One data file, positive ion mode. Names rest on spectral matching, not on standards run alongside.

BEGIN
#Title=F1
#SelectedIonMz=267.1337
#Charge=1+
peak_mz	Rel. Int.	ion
56.0498	831	C3H6N+
58.0658	734	C3H8N+
70.0653	682	C4H8N+ (C9H11NO4 lost)
72.0812	827	C4H10N+ (C9H9NO4 lost)
74.0603	10000	C3H8NO+ (C10H11NO3 lost)
120.0808	7393	C8H10N+ phenylalanine immonium
154.0837	804
166.0865	6738	C9H12NO2+ (piece *NC(Cc1ccccc1)C(=O)O)
168.1012	731
221.1283	701	C12H17N2O2+ (CH2O2 lost)
239.8850	622
END
[M+H]+, C13H18N2O4, CC(O)C(N)C(=O)NC(Cc1ccccc1)C(=O)O, H-Thr-Phe-OH [level 2]. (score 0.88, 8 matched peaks). RT 1.7 min.

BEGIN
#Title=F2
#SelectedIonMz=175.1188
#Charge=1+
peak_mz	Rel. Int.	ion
60.0561	6538
70.0654	10000	C4H8N+ (C2H7N3O2 lost)
72.0809	1453	C4H10N+ (C2H5N3O2 lost)
84.0807	367
91.0542	730
112.0869	768	C5H10N3+ (CH5NO2 lost)
116.0706	5864	C5H10NO2+ (piece *CCCC(N)C(=O)O)
118.0651	920
129.0700	396
130.0654	930
130.0975	2086	C5H12N3O+ (CH3NO lost)
147.0808	429
155.0492	354
157.0764	1025
157.1066	901
158.0601	755
158.0927	2449	C6H12N3O2+ (NH3 lost)
175.1193	8911	C6H15N4O2+ precursor
END
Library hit: Arginine; C6H14N4O2; [M+H]+; NC(N)=NCCCC(N)C(=O)O. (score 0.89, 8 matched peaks). RT 1.6 min.

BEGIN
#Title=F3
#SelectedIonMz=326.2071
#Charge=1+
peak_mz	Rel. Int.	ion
70.0654	10000	C4H8N+
71.9665	311
72.0811	712	C4H10N+
86.0965	1677	C5H12N+
95.0928	361
98.0603	761	C5H8NO+
110.0716	972	C5H8N3+
116.0708	952	C5H10NO2+
128.0711	435	C6H10NO2+ (C10H18N2O2 lost)
129.1019	391
156.0762	472	C6H10N3O2+ (C10H18O2 lost)
183.1493	1276	C10H19N2O+ (C6H9NO3 lost)
211.1440	984	C11H19N2O2+ (C5H9NO2 lost)
213.1240	2463	C10H17N2O3+ (C6H11NO lost)
229.1545	3806	C11H21N2O3+ (C5H7NO lost)
326.2066	2971	C16H28N3O4+ precursor
END
Ion C16H28N3O4+, likely [M+H]+ of C16H27N3O4; structure open. RT 1.4 min.
Chance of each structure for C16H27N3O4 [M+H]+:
Pro-Ile-Pro, CCC(C)C(NC(=O)C1CCCN1)C(=O)N1CCCC1C(=O)O 15%
Ile-Pro-Pro, CCC(C)C(N)C(=O)N1CCCC1C(=O)N1CCCC1C(=O)O 8%
Pro-Leu-Pro, CC(C)CC(NC(=O)C1CCCN1)C(=O)N1CCCC1C(=O)O 7%
other 70%

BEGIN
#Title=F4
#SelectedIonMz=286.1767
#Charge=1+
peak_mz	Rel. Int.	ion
70.0654	10000	C4H8N+
72.0811	1427	C4H10N+
86.0964	1672	C5H12N+
100.0754	337
114.1026	3525	C5H12N3+ (C8H12O4 lost)
127.0865	5156	C6H11N2O+ (C7H13NO3 lost)
128.0705	3030	C6H10NO2+ (C7H14N2O2 lost)
128.1068	2308	C7H14NO+ (C6H10N2O3 lost)
155.0814	4001	C7H11N2O2+ (C6H13NO2 lost)
156.1023	443	C8H14NO2+ (C5H10N2O2 lost)
229.1541	1014	C11H21N2O3+ (C2H3NO lost)
286.1776	1390	C13H24N3O4+ precursor
END
Ion C13H24N3O4+, likely [M+H]+ of C13H23N3O4; structure open. RT 1.4 min.
Chance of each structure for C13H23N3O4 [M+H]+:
Gly-Pro-Ile, CCC(C)C(NC(=O)C1CCCN1C(=O)CN)C(=O)O 15%
Gly-Pro-Leu, CC(C)CC(NC(=O)C1CCCN1C(=O)CN)C(=O)O 10%
other 75%

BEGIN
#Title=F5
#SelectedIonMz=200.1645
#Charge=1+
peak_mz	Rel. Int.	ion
70.0654	396
71.0858	513	C5H11+ (C6H11NO2 lost)
84.0809	706	C5H10N+ (C6H12O2 lost)
86.0966	891	C5H12N+ (C6H10O2 lost)
88.0758	724	C4H10NO+ (C7H12O lost)
100.0759	1199	C5H10NO+ (C6H12O lost)
100.1120	1239	C6H14N+ (C5H8O2 lost)
101.0791	1041
101.1154	1053
102.0911	350
140.1437	468	C9H18N+ (C2H4O2 lost)
158.1540	10000	C9H20NO+ (C2H2O lost)
176.9809	504
200.1643	2030	C11H22NO2+ precursor
END
Ion formula C11H22NO2+; adduct and structure open. RT 1.4 min.

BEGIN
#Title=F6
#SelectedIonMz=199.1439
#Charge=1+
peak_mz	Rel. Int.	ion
55.0547	386
69.0702	317
72.0810	10000	C4H10N+ (C6H9NO2 lost)
86.0965	7217	C5H12N+ (C5H7NO2 lost)
98.0601	406	C5H8NO+ (C5H11NO lost)
100.0756	1710	C5H10NO+ (C5H9NO lost)
100.1121	1379	C6H14N+ (C4H5NO2 lost)
157.1085	627
171.1493	1009	C9H19N2O+ (CO lost)
END
Ion formula C10H19N2O2+; adduct and structure open. RT 1.6 min.

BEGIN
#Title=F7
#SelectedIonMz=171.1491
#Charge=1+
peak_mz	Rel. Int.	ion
55.0547	367
69.0702	836	C5H9+ (C4H10N2O lost)
70.0655	345
72.0447	312
72.0811	6567	C4H10N+ (C5H9NO lost)
75.0555	2703	C2H7N2O+ (C7H12 lost)
86.0965	10000	C5H12N+ (C4H7NO lost)
89.0709	650	C3H9N2O+ (C6H10 lost)
143.1179	3635	C7H15N2O+ (C2H4 lost)
148.9776	353
171.1486	440	C9H19N2O+ precursor
END
Ion C9H19N2O+, likely [M+H]+ of C9H18N2O; structure open. RT 1.7 min.

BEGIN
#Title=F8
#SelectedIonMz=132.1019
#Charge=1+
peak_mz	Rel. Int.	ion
69.0703	737	C5H9+ (CH5NO2 lost)
72.0811	1685	C4H10N+ (C2H4O2 lost)
72.9374	2961
73.0287	309
86.0966	10000	C5H12N+ (CH2O2 lost)
90.9478	1545
98.0602	446	C5H8NO+ (CH6O lost)
99.0033	409
108.9585	413
113.9638	1700
115.0865	493
122.0192	917
132.1018	556	C6H14NO2+ precursor
END
Ion formula C6H14NO2+; adduct and structure open. Likely class: Carboxylic acids and derivatives. May be an in-source fragment. RT 1.9 min.

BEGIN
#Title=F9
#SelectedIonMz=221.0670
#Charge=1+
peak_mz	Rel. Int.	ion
50.8974	541
55.0711	714
74.0604	1321
84.9596	1080
105.0449	1263	C6H5N2+ (C3H4N2O3 lost)
120.0802	841
132.0555	706	C7H6N3+ (C2H3NO3 lost)
136.0752	1033
137.0453	1024
160.0503	5234	C8H6N3O+ (CH3NO2 lost)
165.0412	656	C6H5N4O2+ (C3H4O lost)
175.0869	2067
186.0299	2559
203.0565	8481	C9H7N4O2+ (H2O lost)
221.0670	10000	C9H9N4O3+ precursor
END
C9H8N4O3, [M+H]+: 6-propionylpteridine-2,4(1H,3H)-dione or an isomer (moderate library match). CCC(=O)c1cnc2[nH]c(=O)[nH]c(=O)c2n1. Class: Pteridines and derivatives. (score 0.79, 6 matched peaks). RT 1.7 min.

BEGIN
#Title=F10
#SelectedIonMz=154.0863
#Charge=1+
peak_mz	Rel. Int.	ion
56.9652	307
58.0656	163
72.9374	411
79.0540	161
81.0701	321	C6H9+ (C2H3NO2 lost)
90.9477	290
91.0542	757	C7H7+ (CH5NO2 lost)
108.0808	4854	C7H10N+ (CH2O2 lost)
109.9587	253
112.0756	221	C6H10NO+ (C2H2O lost)
113.9638	975
121.0617	152
126.0915	1046	C7H12NO+ (CO lost)
126.1274	209
131.9741	440
131.9850	146
136.0756	1262	C8H10NO+ (H2O lost)
152.0708	776
154.0862	10000	C8H12NO2+ precursor
END
Ion formula C8H12NO2+; adduct and structure open. RT 1.5 min.

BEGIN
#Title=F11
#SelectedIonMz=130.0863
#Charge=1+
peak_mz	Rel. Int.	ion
57.0703	770	C4H9+ (C2H3NO2 lost)
70.0654	1049	C4H8N+ (C2H4O2 lost)
71.9296	314
72.0812	335
74.0966	767	C4H12N+ (C2O2 lost)
84.0445	1559	C4H6NO+ (C2H6O lost)
84.0809	10000	C5H10N+ (CH2O2 lost)
95.0856	419
107.9505	463
125.9609	580
130.0862	3877	C6H12NO2+ precursor
END
Ion C6H12NO2+, likely [M+H]+ of C6H11NO2; structure open. Likely class: Carboxylic acids and derivatives. RT 1.7 min.
Chance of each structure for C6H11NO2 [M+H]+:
Pipecolic acid, O=C(O)C1CCCCN1 24%
N-Methyl-L-proline, CN1CCCC1C(=O)O 4%
other 72%

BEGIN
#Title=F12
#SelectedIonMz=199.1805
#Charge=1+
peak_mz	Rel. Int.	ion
69.0701	561	C5H9+ (C6H14N2O lost)
72.0810	4800	C4H10N+ (C7H13NO lost)
86.0965	10000	C5H12N+ (C6H11NO lost)
98.0602	576	C5H8NO+ (C6H15N lost)
100.0757	3618	C5H10NO+ (C6H13N lost)
100.1120	3301	C6H14N+ (C5H9NO lost)
157.1090	653
199.1805	4258	C11H23N2O+ precursor
END
Ion formula C11H23N2O+; adduct and structure open. RT 1.6 min.

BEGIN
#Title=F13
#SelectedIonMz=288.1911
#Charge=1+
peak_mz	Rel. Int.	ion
50.9705	367
60.0561	1142
70.0654	1884	C4H8N+
72.0812	3572	C4H10N+
75.0555	1827	C2H7N2O+
86.0966	7896	C5H12N+
116.0703	662	C5H10NO2+ (C8H16N2O2 lost)
129.1022	8843	C6H13N2O+ (C7H13NO3 lost)
130.0863	2412	C6H12NO2+ (C7H14N2O2 lost)
132.1017	1429	C6H14NO2+ (C7H12N2O2 lost)
143.1180	10000	C7H15N2O+ (C6H11NO3 lost)
156.1129	1265	C7H14N3O+ (C6H12O3 lost)
157.0969	1719	C7H13N2O2+ (C6H13NO2 lost)
158.0931	1012	C6H12N3O2+ (C7H14O2 lost)
171.1128	1490	C8H15N2O2+ (C5H11NO2 lost)
175.1189	5337
246.1708	1279	C12H24NO4+ (CH2N2 lost)
253.1659	606
270.2580	502
271.1767	984
END
Ion C13H26N3O4+, likely [M+H]+ of C13H25N3O4; structure open. RT 1.8 min.
Chance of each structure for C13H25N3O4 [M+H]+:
Gly-Ile-Val, CCC(C)C(NC(=O)CN)C(=O)NC(C(=O)O)C(C)C 7%
Gly-Val-Ile, CCC(C)C(NC(=O)C(NC(=O)CN)C(C)C)C(=O)O 6%
other 87%

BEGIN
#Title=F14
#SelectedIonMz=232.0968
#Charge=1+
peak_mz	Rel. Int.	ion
72.0810	1235
73.0844	598
83.0604	331
86.0964	345
141.0695	290
145.0648	448	C10H9O+ (C3H5NO2 lost)
158.0600	1278	C10H8NO+ (C3H6O2 lost)
159.0806	2050	C11H11O+ (C2H3NO2 lost)
169.0648	445	C12H9O+ (CH5NO2 lost)
186.0912	8530	C12H12NO+ (CH2O2 lost)
200.9735	403
204.1021	493	C12H14NO2+ (CO lost)
232.0968	10000	C13H14NO3+ precursor
END
Ion formula C13H14NO3+; adduct and structure open. RT 1.4 min.

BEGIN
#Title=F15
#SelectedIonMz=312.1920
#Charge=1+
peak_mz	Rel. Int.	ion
56.0498	135
70.0653	349	C4H8N+
83.0605	192	C4H7N2+
95.0602	734	C5H7N2+
96.0809	170	C6H10N+
107.0602	263	C6H7N2+
110.0712	1716	C5H8N3+
113.9406	130
120.0807	141
121.0755	213	C7H9N2+ (C8H17NO4 lost)
131.0602	185	C8H7N2+ (C7H19NO4 lost)
133.0762	342	C8H9N2+ (C7H17NO4 lost)
139.1120	320	C9H15O+ (C6H11N3O3 lost)
148.0871	151
156.0771	692	C6H10N3O2+ (C9H16O2 lost)
169.1335	207	C9H17N2O+ (C6H9NO3 lost)
215.1389	288	C10H19N2O3+ (C5H7NO lost)
221.1650	3416	C13H21N2O+ (C2H5NO3 lost)
230.1652	366	C14H20N3+ (CH6O4 lost)
231.1487	149
238.1662	156
248.1754	1478	C14H22N3O+ (CH2O2 + H2O lost)
251.1756	401	C14H23N2O2+ (CH3NO2 lost)
266.1862	4224	C14H24N3O2+ (CH2O2 lost)
267.1720	191
268.1995	185
294.1804	1129	C15H24N3O3+ (H2O lost)
312.1916	10000	C15H26N3O4+ precursor
END
Ion C15H26N3O4+, likely [M+H]+ of C15H25N3O4; structure open. Likely class: Carboxylic acids and derivatives. RT 1.6 min.
Chance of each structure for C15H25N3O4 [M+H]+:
CCCCCC1OC(O)CC1n1cnc(CC(N)C(=O)O)c1 29%
O=C(CCCCCCCCO)NC(Cc1cnc[nH]1)C(=O)O (in silico) 4%
other 67%

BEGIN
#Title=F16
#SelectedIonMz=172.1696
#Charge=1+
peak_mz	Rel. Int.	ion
58.0656	598	C3H8N+ (C7H14O lost)
69.0703	349	C5H9+ (C5H13NO lost)
70.0656	781	C4H8N+ (C6H14O lost)
71.0858	1464	C5H11+ (C5H11NO lost)
72.0811	427	C4H10N+ (C6H12O lost)
73.0844	381
84.0809	1816	C5H10N+ (C5H12O lost)
85.0649	379	C5H9O+ (C5H13N lost)
86.0965	485	C5H12N+ (C5H10O lost)
87.0998	336
88.1120	590	C5H14N+ (C5H8O lost)
98.0600	499
98.0966	1416	C6H12N+ (C4H10O lost)
100.1121	3027	C6H14N+ (C4H8O lost)
102.0913	1805	C5H12NO+ (C5H10 lost)
112.1123	904	C7H14N+ (C3H8O lost)
114.1276	544	C7H16N+ (C3H6O lost)
126.0910	341
128.0708	1155
128.1074	320	C7H14NO+ (C3H8 lost)
128.1432	365	C8H18N+ (C2H4O lost)
129.0701	303
130.9665	388
140.0711	315
144.0807	441
148.9772	524
154.1589	3530	C10H20N+ (H2O lost)
172.1696	10000	C10H22NO+ precursor
END
Ion C10H22NO+, likely [M+H]+ of C10H21NO; structure open. RT 1.7 min.

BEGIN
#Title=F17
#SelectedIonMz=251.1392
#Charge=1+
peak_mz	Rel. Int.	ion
58.0656	324
84.0446	2316	C4H6NO+ (C9H13NO2 lost)
105.0699	10000	C8H9+ (C5H10N2O3 lost)
122.0964	5684	C8H12N+ (C5H7NO3 lost)
130.0497	812	C5H8NO3+ (C8H11N lost)
137.0459	589
205.1346	711
234.1124	3811	C13H16NO3+ (NH3 lost)
251.1400	1595	C13H19N2O3+ precursor
END
Ion C13H19N2O3+, likely [M+H]+ of C13H18N2O3; structure open. Likely class: Carboxylic acids and derivatives. RT 1.9 min.
Chance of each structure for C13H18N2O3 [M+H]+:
2-amino-5-oxo-5-(2-phenylethylamino)pentanoic acid, NC(CCC(=O)NCCc1ccccc1)C(=O)O (in silico) 23%
other 77%

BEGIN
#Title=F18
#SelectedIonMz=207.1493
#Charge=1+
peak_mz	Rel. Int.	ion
70.0654	1166	C4H8N+ (C8H11NO lost)
71.0687	624
176.1308	413
190.1226	10000	C12H16NO+ (NH3 lost)
207.1493	6782	C12H19N2O+ precursor
END
Ion C12H19N2O+, likely [M+H]+ of C12H18N2O; structure open. RT 1.9 min.

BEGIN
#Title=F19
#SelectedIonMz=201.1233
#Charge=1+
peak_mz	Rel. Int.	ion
60.0449	2330	C2H6NO+ (C7H11NO2 lost)
69.0702	724	C5H9+ (C4H8N2O3 lost)
70.0656	450	C4H8N+ (C5H9NO3 lost)
72.0812	1143	C4H10N+ (C5H7NO3 lost)
73.0846	302
74.0604	495	C3H8NO+ (C6H9NO2 lost)
81.0700	532	C6H9+ (C3H8N2O3 lost)
86.0965	10000	C5H12N+ (C4H5NO3 lost)
87.0553	1444	C3H7N2O+ (C6H10O2 lost)
101.0710	451	C4H9N2O+ (C5H8O2 lost)
105.0659	511	C3H9N2O2+ (C6H8O lost)
114.1028	349
128.1070	2710	C7H14NO+ (C2H3NO2 lost)
138.0916	317
141.1025	461	C7H13N2O+ (C2H4O2 lost)
142.1226	630	C8H16NO+ (CHNO2 lost)
155.1183	313
156.1019	518	C8H14NO2+ (CH3NO lost)
173.1286	7378	C8H17N2O2+ (CO lost)
177.9566	311
201.1228	450	C9H17N2O3+ precursor
END
Ion formula C9H17N2O3+; adduct and structure open. Likely class: Carboxylic acids and derivatives. RT 1.9 min.

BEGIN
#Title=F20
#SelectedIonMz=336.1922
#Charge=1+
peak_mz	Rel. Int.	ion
66.0153	597
69.9860	383
70.0655	3757	C4H8N+
72.0810	6367	C4H10N+
86.0967	755	C5H12N+
91.0541	540	C7H7+
119.0493	605	C8H7O+
120.0809	10000	C8H10N+
124.0869	1232	C6H10N3+
136.0757	6084	C8H10NO+
147.0441	703	C9H7O2+ (C8H19N3O2 lost)
170.0921	2812	C7H12N3O2+ (C10H14O2 lost)
219.1489	4475	C13H19N2O+ (C4H7NO3 lost)
233.1295	562
237.1240	1232	C12H17N2O3+ (C5H9NO lost)
239.0768	477
247.1433	1285	C14H19N2O2+ (C3H7NO2 lost)
255.1392	883
END
Ion C17H26N3O4+, likely [M+H]+ of C17H25N3O4; structure open. RT 1.7 min.
Chance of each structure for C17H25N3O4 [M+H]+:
Phe-Val-Ala, CC(NC(=O)C(NC(=O)C(N)Cc1ccccc1)C(C)C)C(=O)O 45%
Phe-Ala-Val, CC(NC(=O)C(N)Cc1ccccc1)C(=O)NC(C(=O)O)C(C)C 8%
other 47%

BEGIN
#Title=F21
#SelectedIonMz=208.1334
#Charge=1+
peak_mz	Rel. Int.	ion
64.9339	337
70.0654	1322	C4H8N+ (C8H10O2 lost)
72.0809	539	C4H10N+ (C8H8O2 lost)
105.0700	6860	C8H9+ (C4H9NO2 lost)
121.0646	498	C8H9O+ (C4H9NO lost)
138.0552	411	C7H8NO2+ (C5H10 lost)
148.1119	7324	C10H14N+ (C2H4O2 lost)
149.0601	1927	C9H9O2+ (C3H9N lost)
162.1290	568
180.1385	934	C11H18NO+ (CO lost)
190.1227	1089	C12H16NO+ (H2O lost)
208.1331	10000	C12H18NO2+ precursor
END
Ion formula C12H18NO2+; adduct and structure open. RT 1.5 min.

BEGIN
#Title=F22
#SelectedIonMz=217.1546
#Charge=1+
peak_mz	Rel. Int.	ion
70.0654	3025	C4H8N+ (C6H13NO3 lost)
71.0858	1509	C5H11+ (C5H10N2O3 lost)
72.0810	2334	C4H10N+ (C6H11NO3 lost)
84.0445	3232	C4H6NO+ (C6H15NO2 lost)
86.0965	1804	C5H12N+ (C5H9NO3 lost)
88.1121	10000	C5H14N+ (C5H7NO3 lost)
116.0708	371
130.0500	1500	C5H8NO3+ (C5H13N lost)
158.0599	421
171.1486	1858	C9H19N2O+ (CH2O2 lost)
172.1163	385
189.1055	843
200.1278	7871	C10H18NO3+ (NH3 lost)
217.1557	1598	C10H21N2O3+ precursor
END
Ion C10H21N2O3+, likely [M+H]+ of C10H20N2O3; structure open. RT 1.4 min.
Chance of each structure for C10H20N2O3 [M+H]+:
2-amino-5-oxo-5-(pentylamino)pentanoic acid, CCCCCNC(=O)CCC(N)C(=O)O 17%
CC(C)CCNC(=O)CCC(N)C(=O)O (in silico) 8%
2-amino-5-(2-methylbutylamino)-5-oxopentanoic acid, CCC(C)CNC(=O)CCC(N)C(=O)O (in silico) 5%
other 70%

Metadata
Source given for the study: environmental samples
Instrument: Q Exactive
Method: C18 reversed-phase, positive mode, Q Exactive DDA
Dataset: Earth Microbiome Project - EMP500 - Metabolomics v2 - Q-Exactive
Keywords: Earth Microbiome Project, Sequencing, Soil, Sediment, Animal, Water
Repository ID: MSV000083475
